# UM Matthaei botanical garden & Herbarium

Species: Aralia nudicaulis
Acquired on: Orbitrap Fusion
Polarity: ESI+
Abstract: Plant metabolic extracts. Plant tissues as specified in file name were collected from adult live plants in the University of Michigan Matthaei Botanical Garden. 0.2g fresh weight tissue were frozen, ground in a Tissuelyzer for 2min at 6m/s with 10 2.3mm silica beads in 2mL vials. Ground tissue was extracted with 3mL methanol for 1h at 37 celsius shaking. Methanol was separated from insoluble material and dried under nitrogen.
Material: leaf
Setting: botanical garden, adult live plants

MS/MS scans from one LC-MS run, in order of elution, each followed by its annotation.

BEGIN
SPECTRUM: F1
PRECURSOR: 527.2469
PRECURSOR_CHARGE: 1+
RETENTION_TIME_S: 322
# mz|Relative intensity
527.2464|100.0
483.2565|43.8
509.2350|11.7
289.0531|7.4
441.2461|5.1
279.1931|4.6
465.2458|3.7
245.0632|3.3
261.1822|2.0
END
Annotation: Likely formula C24H40O11 ([M+Na]+, ion C24H40NaO11+).
Peak assignments: m/z 245.0632 C8H14NaO7+ | m/z 261.1822 C15H26NaO2+ | m/z 279.1931 C15H28NaO3+ | m/z 289.0531 C9H14NaO9+ | m/z 441.2461 C21H38NaO8+ loss of C3H2O3 | m/z 465.2458 C23H38NaO8+ loss of CH2O3 | m/z 483.2565 C23H40NaO9+ loss of CO2 | m/z 509.2350 C24H38NaO10+ loss of H2O | m/z 527.2464 C24H40NaO11+ precursor

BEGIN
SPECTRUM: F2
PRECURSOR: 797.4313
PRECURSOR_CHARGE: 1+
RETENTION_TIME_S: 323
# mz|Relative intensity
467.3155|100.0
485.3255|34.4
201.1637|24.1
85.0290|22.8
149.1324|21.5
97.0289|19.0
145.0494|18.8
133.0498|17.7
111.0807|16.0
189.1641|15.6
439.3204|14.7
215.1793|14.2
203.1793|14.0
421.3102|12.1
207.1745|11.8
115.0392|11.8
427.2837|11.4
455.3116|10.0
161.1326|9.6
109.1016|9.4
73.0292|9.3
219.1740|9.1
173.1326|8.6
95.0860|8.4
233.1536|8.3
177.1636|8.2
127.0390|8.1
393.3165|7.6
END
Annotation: Likely formula C41H64O15 ([M+H]+, ion C41H65O15+).
Peak assignments: m/z 73.0292 C3H5O2+ | m/z 85.0290 C4H5O2+ | m/z 95.0860 C7H11+ | m/z 97.0289 C5H5O2+ | m/z 109.1016 C8H13+ | m/z 111.0807 C7H11O+ | m/z 115.0392 C5H7O3+ | m/z 133.0498 C5H9O4+ | m/z 161.1326 C12H17+ | m/z 173.1326 C13H17+ | m/z 207.1745 C14H23O+ | m/z 215.1793 C16H23+ | m/z 219.1740 C15H23O+ | m/z 233.1536 C15H21O2+ | m/z 393.3165 C28H41O+ | m/z 421.3102 C29H41O2+ | m/z 427.2837 C27H39O4+ | m/z 439.3204 C29H43O3+ | m/z 467.3155 C30H43O4+ | m/z 485.3255 C30H45O5+

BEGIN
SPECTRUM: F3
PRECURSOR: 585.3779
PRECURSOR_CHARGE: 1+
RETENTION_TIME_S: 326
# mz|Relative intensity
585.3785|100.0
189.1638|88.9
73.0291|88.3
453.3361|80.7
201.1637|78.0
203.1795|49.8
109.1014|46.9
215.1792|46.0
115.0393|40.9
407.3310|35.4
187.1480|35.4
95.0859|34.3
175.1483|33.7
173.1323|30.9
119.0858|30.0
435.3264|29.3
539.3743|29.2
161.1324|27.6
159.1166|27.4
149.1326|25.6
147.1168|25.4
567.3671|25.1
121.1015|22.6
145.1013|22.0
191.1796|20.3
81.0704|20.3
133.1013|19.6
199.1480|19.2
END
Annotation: The ion is C35H53O7+.
Peak assignments: m/z 73.0291 C3H5O2+ | m/z 81.0704 C6H9+ | m/z 95.0859 C7H11+ | m/z 109.1014 C8H13+ | m/z 115.0393 C5H7O3+ | m/z 119.0858 C9H11+ | m/z 133.1013 C10H13+ | m/z 145.1013 C11H13+ | m/z 147.1168 C11H15+ | m/z 159.1166 C12H15+ | m/z 161.1324 C12H17+ | m/z 173.1323 C13H17+ | m/z 175.1483 C13H19+ | m/z 187.1480 C14H19+ | m/z 199.1480 C15H19+ | m/z 215.1792 C16H23+ | m/z 407.3310 C29H43O+ | m/z 435.3264 C30H43O2+ | m/z 453.3361 C30H45O3+ | m/z 539.3743 C34H51O5+ loss of CH2O2 | m/z 567.3671 C35H51O6+ loss of H2O | m/z 585.3785 C35H53O7+ precursor

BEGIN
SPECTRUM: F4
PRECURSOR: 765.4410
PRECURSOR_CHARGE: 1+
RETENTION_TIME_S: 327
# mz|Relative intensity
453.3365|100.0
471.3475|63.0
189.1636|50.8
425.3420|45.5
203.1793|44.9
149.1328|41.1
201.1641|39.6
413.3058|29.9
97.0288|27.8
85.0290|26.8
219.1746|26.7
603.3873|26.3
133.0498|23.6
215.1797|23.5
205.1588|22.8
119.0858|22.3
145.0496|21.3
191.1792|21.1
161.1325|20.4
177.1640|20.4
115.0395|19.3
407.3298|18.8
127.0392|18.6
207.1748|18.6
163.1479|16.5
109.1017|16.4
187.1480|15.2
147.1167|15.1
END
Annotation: Likely formula C41H64O13 ([M+H]+, ion C41H65O13+).
Ranked candidates for C41H64O13 [M+H]+: CC1(C)CCC2(C(=O)OC3OC(CO)C(O)C(O)C3O)CCC3(C)C(=CCC4C5(C)CCC(OC6OCC(O)C(O)C6O)C(C)(C=O)C5CCC43C)C2C1 (in silico) 0.08 | C=C1C(C)CCC2(C(=O)OC3OC(CO)C(O)C(O)C3O)CCC3(C)C(=CCC4C5(C)CCC(OC6OCC(O)C(O)C6O)C(C)(CO)C5CCC43C)C12 0.04 | something else 0.88
Peak assignments: m/z 85.0290 C4H5O2+ | m/z 97.0288 C5H5O2+ | m/z 109.1017 C8H13+ | m/z 115.0395 C5H7O3+ | m/z 119.0858 C9H11+ | m/z 133.0498 C5H9O4+ | m/z 147.1167 C11H15+ | m/z 161.1325 C12H17+ | m/z 187.1480 C14H19+ | m/z 205.1588 C14H21O+ | m/z 207.1748 C14H23O+ | m/z 215.1797 C16H23+ | m/z 219.1746 C15H23O+ | m/z 407.3298 C29H43O+ | m/z 413.3058 C27H41O3+ | m/z 425.3420 C29H45O2+ | m/z 453.3365 C30H45O3+ | m/z 471.3475 C30H47O4+ | m/z 603.3873 C35H55O8+

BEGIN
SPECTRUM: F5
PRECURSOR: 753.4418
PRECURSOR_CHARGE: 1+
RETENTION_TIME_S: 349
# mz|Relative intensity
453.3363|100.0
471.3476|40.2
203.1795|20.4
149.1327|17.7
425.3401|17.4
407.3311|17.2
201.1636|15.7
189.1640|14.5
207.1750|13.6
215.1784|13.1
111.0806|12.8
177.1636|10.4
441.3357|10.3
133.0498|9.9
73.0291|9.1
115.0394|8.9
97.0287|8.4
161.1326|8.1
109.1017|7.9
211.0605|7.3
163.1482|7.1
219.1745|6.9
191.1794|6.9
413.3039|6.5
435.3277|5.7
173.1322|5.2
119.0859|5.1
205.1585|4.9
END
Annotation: Likely formula C40H64O13 ([M+H]+, ion C40H65O13+). Likely class: Prenol lipids.
Peak assignments: m/z 73.0291 C3H5O2+ | m/z 97.0287 C5H5O2+ | m/z 109.1017 C8H13+ | m/z 111.0806 C7H11O+ | m/z 115.0394 C5H7O3+ | m/z 119.0859 C9H11+ | m/z 133.0498 C5H9O4+ | m/z 161.1326 C12H17+ | m/z 173.1322 C13H17+ | m/z 205.1585 C14H21O+ | m/z 207.1750 C14H23O+ | m/z 211.0605 C10H11O5+ | m/z 219.1745 C15H23O+ | m/z 407.3311 C29H43O+ | m/z 413.3039 C27H41O3+ | m/z 425.3401 C29H45O2+ | m/z 435.3277 C30H43O2+ | m/z 441.3357 C29H45O3+ | m/z 453.3363 C30H45O3+ | m/z 471.3476 C30H47O4+

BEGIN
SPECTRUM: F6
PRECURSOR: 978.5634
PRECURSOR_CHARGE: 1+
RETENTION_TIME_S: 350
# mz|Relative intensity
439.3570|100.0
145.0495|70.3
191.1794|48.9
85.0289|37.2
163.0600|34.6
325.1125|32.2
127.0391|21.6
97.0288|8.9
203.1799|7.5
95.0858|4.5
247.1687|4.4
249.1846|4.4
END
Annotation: Likely formula C48H80O19 ([M+NH4]+, ion C48H84NO19+).
Peak assignments: m/z 85.0289 C4H5O2+ | m/z 95.0858 C7H11+ | m/z 97.0288 C5H5O2+ | m/z 163.0600 C6H11O5+ | m/z 247.1687 C16H23O2+ | m/z 249.1846 C16H25O2+ | m/z 325.1125 C12H21O10+ | m/z 439.3570 C30H47O2+

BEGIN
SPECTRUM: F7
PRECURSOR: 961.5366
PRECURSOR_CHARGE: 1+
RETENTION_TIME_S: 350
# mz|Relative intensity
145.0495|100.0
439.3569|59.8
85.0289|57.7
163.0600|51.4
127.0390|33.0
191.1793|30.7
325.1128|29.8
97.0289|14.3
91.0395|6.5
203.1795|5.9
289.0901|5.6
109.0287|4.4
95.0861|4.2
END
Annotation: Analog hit: Mogroside III-A1 | CC(CCC(OC1OC(COC2OC(CO)C(O)C(O)C2O)C(O)C(O)C1OC1OC(CO)C(O)C(O)C1O)C(C)(C)O)C1CCC2(C)C3CC=C4C(CCC(O)C4(C)C)C3(C)C(O)CC12C | [M+H]+ | delta -2.0157 | -H2. Formula C48H80O19, [M+H]+. Treat the relationship as a lead only.
Peak assignments: m/z 85.0289 C4H5O2+ | m/z 95.0861 C7H11+ | m/z 97.0289 C5H5O2+ | m/z 109.0287 C6H5O2+ | m/z 163.0600 C6H11O5+ | m/z 325.1128 C12H21O10+ | m/z 439.3569 C30H47O2+

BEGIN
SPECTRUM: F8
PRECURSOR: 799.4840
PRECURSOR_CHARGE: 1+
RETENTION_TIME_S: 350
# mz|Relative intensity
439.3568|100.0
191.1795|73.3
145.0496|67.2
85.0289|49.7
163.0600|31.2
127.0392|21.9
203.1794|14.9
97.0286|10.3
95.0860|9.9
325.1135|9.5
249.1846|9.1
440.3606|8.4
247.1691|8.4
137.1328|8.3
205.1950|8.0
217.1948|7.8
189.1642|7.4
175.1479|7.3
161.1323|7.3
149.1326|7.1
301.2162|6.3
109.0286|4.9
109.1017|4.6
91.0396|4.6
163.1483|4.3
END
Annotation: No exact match. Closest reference: Olean-12-en-28-oic acid, 3-[(3-O-beta-D-glucopyranosyl-beta-D-glucopyranuronosyl)oxy]-, (3beta)-, CC1(C)CCC2(C(=O)O)CCC3(C)C(=CCC4C5(C)CCC(OC6OC(C(=O)O)C(O)C(OC7OC(CO)C(O)C(O)C7O)C6O)C(C)(C)C5CCC43C)C2C1 ([M+H]+ 795.4525), shifted by +4.0313 (+H4). Formula C42H70O14, [M+H]+. The formula is firmer than the structure.
Peak assignments: m/z 85.0289 C4H5O2+ | m/z 91.0396 C3H7O3+ | m/z 95.0860 C7H11+ | m/z 97.0286 C5H5O2+ | m/z 109.1017 C8H13+ | m/z 137.1328 C10H17+ | m/z 161.1323 C12H17+ | m/z 163.0600 C6H11O5+ | m/z 175.1479 C13H19+ | m/z 205.1950 C15H25+ | m/z 217.1948 C16H25+ | m/z 247.1691 C16H23O2+ | m/z 249.1846 C16H25O2+ | m/z 325.1135 C12H21O10+ | m/z 439.3568 C30H47O2+
